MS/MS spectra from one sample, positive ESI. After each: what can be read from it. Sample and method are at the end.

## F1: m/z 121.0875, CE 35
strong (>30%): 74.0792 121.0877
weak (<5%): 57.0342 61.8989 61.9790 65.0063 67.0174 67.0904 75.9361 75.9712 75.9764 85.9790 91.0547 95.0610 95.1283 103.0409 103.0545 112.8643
Unknown. It comes off at 7.8 min.

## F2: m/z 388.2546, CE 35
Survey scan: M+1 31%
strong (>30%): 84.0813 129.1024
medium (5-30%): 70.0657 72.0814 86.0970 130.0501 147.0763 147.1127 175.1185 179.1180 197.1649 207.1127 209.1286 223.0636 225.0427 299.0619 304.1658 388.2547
C17H34N5O5+; most likely C17H33N5O5 as [M+H]+. No structure assigned. Estimated probability 0.97. It comes off at 7.8 min.
Fragment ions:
- 388.2547: C17H34N5O5+ precursor
- 209.1286: C11H17N2O2+
- 207.1127: C11H15N2O2+
- 197.1649: C11H21N2O+
- 179.1180: C10H15N2O+
- 175.1185: C6H15N4O2+
- 147.1127: C6H15N2O2+
- 147.0763: C5H11N2O3+
- 130.0501: C5H8NO3+
- 129.1024: C6H13N2O+
- 86.0970: C5H12N+
- 84.0813: C5H10N+
- 72.0814: C4H10N+
- 70.0657: C4H8N+

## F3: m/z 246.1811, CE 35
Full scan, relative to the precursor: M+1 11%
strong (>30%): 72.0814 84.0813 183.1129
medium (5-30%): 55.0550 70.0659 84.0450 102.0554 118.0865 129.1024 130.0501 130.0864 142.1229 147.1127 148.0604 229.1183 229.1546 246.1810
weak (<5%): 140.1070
C11H24N3O3+; most likely C11H23N3O3 as [M+H]+. No structure assigned. Estimated probability 0.93. It comes off at 7.8 min.
Possible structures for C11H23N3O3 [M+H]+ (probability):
- N8-succinylspermidine, NCCCNCCCCNC(=O)CCC(=O)O, p=45%
- none of these, p=55%
Fragment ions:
- 246.1810: C11H24N3O3+ precursor
- 229.1546: C11H21N2O3+ loss of NH3
- 183.1129: C9H15N2O2+ loss of C2H9NO
- 147.1127: C6H15N2O2+ loss of C5H9NO
- 142.1229: C8H16NO+
- 140.1070: C8H14NO+
- 130.0864: C6H12NO2+
- 130.0501: C5H8NO3+
- 129.1024: C6H13N2O+
- 118.0865: C5H12NO2+
- 102.0554: C4H8NO2+
- 84.0813: C5H10N+
- 84.0450: C4H6NO+
- 72.0814: C4H10N+
- 70.0659: C4H8N+
- 55.0550: C4H7+

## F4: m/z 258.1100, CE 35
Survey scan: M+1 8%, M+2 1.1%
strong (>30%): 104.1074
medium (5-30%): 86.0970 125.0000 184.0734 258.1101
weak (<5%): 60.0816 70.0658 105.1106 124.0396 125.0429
Putatively Glycero-3-phosphocholine (C8H20NO6P, [M+H]+): C[N+](C)(C)CCOP(=O)([O-])OCC(O)CO. It comes off at 7.8 min.
Fragment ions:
- 258.1101: C8H21NO6P+ precursor
- 184.0734: C5H15NO4P+ loss of C3H6O2
- 125.0000: C2H6O4P+
- 104.1074: C5H14NO+
- 86.0970: C5H12N+
- 60.0816: C3H10N+

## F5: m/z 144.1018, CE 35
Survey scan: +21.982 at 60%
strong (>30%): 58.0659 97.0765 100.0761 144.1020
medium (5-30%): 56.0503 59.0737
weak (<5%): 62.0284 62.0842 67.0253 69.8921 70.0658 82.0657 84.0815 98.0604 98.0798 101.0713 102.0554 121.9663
The ion is C7H14NO2+. Estimated probability 1.00. It comes off at 7.8 min.
Possible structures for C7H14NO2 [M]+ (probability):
- (2-ethenoxy-2-oxoethyl)-trimethylazanium, C=COC(=O)C[N+](C)(C)C, p=14%
- trimethyl-(2-oxooxolan-3-yl)azanium, C[N+](C)(C)C1CCOC1=O, p=10%
- CC(=O)C(=O)C[N+](C)(C)C (in silico), p=10%
- none of these, p=66%
Fragment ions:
- 144.1020: C7H14NO2+ precursor
- 102.0554: C4H8NO2+ loss of C3H6
- 100.0761: C5H10NO+ loss of C2H4O
- 98.0604: C5H8NO+ loss of C2H6O
- 84.0815: C5H10N+ loss of C2H4O2
- 82.0657: C5H8N+ loss of C2H6O2
- 70.0658: C4H8N+ loss of C3H6O2
- 58.0659: C3H8N+ loss of C4H6O2
- 56.0503: C3H6N+ loss of C4H8O2

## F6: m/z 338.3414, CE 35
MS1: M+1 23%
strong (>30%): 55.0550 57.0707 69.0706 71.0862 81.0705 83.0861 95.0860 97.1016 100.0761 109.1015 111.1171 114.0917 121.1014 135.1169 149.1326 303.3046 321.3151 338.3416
The ion is C22H44NO+. Estimated probability 1.00. It comes off at 7.8 min.
Fragment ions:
- 338.3416: C22H44NO+ precursor
- 321.3151: C22H41O+ loss of NH3
- 303.3046: C22H39+ loss of H2O + NH3
- 149.1326: C11H17+
- 135.1169: C10H15+
- 121.1014: C9H13+
- 114.0917: C6H12NO+
- 111.1171: C8H15+
- 109.1015: C8H13+
- 100.0761: C5H10NO+
- 97.1016: C7H13+
- 95.0860: C7H11+
- 83.0861: C6H11+
- 81.0705: C6H9+
- 71.0862: C5H11+
- 69.0706: C5H9+
- 57.0707: C4H9+
- 55.0550: C4H7+

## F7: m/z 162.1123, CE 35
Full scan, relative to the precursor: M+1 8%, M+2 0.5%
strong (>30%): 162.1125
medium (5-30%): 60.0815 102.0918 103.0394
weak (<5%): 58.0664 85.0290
The ion is C7H16NO3+. Estimated probability 1.00. It comes off at 7.8 min.
Fragment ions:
- 162.1125: C7H16NO3+ precursor
- 103.0394: C4H7O3+ loss of C3H9N
- 102.0918: C5H12NO+ loss of C2H4O2
- 85.0290: C4H5O2+ loss of C3H11NO
- 60.0815: C3H10N+

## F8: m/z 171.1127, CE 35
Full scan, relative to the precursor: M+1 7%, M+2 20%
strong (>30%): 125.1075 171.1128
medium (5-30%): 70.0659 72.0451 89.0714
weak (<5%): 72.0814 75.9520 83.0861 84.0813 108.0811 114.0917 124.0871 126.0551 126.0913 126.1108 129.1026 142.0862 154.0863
The ion is C8H15N2O2+. Estimated probability 1.00. It comes off at 7.8 min.
Fragment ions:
- 171.1128: C8H15N2O2+ precursor
- 126.0913: C7H12NO+ loss of CH3NO
- 125.1075: C7H13N2+ loss of CH2O2
- 89.0714: C3H9N2O+ loss of C5H6O
- 84.0813: C5H10N+ loss of C3H5NO2
- 83.0861: C6H11+ loss of C2H4N2O2
- 72.0451: C3H6NO+ loss of C5H9NO
- 70.0659: C4H8N+

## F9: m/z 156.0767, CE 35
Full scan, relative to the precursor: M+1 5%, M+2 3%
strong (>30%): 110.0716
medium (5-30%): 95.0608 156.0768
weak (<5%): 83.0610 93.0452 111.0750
The ion is C6H10N3O2+. Estimated probability 1.00. It comes off at 7.8 min.
Fragment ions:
- 156.0768: C6H10N3O2+ precursor
- 110.0716: C5H8N3+ loss of CH2O2
- 95.0608: C5H7N2+ loss of CH3NO2

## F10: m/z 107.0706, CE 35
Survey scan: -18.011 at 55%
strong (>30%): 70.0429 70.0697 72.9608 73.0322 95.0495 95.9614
Not annotated. It comes off at 7.8 min.

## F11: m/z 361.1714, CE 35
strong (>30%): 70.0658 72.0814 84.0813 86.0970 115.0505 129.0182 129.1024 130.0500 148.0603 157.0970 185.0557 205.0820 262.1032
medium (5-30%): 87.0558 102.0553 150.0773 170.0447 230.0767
C14H25N4O7+; most likely C14H24N4O7 as [M+H]+. No structure assigned. Class: Polypeptides. Estimated probability 0.99. It comes off at 7.8 min.
Possible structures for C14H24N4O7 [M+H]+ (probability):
- CC(C)C(N)C(=O)NCC(=O)NCC(=O)NC(CCC(=O)O)C(=O)O (in silico), p=15%
- none of these, p=85%
Fragment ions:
- 262.1032: C9H16N3O6+ loss of C5H9NO
- 230.0767: C8H12N3O5+
- 205.0820: C7H13N2O5+
- 185.0557: C7H9N2O4+
- 170.0447: C7H8NO4+
- 157.0970: C7H13N2O2+
- 150.0773: C5H12NO4+
- 148.0603: C5H10NO4+
- 130.0500: C5H8NO3+
- 129.1024: C6H13N2O+
- 129.0182: C5H5O4+
- 115.0505: C4H7N2O2+
- 102.0553: C4H8NO2+
- 87.0558: C3H7N2O+
- 86.0970: C5H12N+
- 84.0813: C5H10N+
- 72.0814: C4H10N+
- 70.0658: C4H8N+

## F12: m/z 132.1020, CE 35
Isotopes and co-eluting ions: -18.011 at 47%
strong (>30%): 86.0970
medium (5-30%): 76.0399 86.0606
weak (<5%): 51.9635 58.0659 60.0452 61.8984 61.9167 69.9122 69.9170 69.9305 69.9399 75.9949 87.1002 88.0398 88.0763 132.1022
The ion is C6H14NO2+. May be an in-source fragment. Estimated probability 1.00. It comes off at 7.8 min.
Fragment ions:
- 132.1022: C6H14NO2+ precursor
- 88.0763: C4H10NO+ loss of C2H4O
- 86.0970: C5H12N+ loss of CH2O2
- 86.0606: C4H8NO+ loss of C2H6O
- 76.0399: C2H6NO2+ loss of C4H8
- 60.0452: C2H6NO+ loss of C4H8O
- 58.0659: C3H8N+ loss of C3H6O2

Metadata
Species: Bacteroides fragilis
Mass spectrometer: Thermo Q-Exactive HF
Preparation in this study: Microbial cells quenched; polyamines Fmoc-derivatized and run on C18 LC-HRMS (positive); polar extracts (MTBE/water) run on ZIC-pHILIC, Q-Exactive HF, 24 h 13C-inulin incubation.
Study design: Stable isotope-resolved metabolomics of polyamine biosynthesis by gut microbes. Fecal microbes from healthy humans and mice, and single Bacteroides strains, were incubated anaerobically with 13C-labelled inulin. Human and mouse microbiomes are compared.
Treatment: 13C-labelled inulin tracer
Time: 24 h
Method: HILIC-HRMS
Material: microbial cells
Strain: ATCC 25285
Title: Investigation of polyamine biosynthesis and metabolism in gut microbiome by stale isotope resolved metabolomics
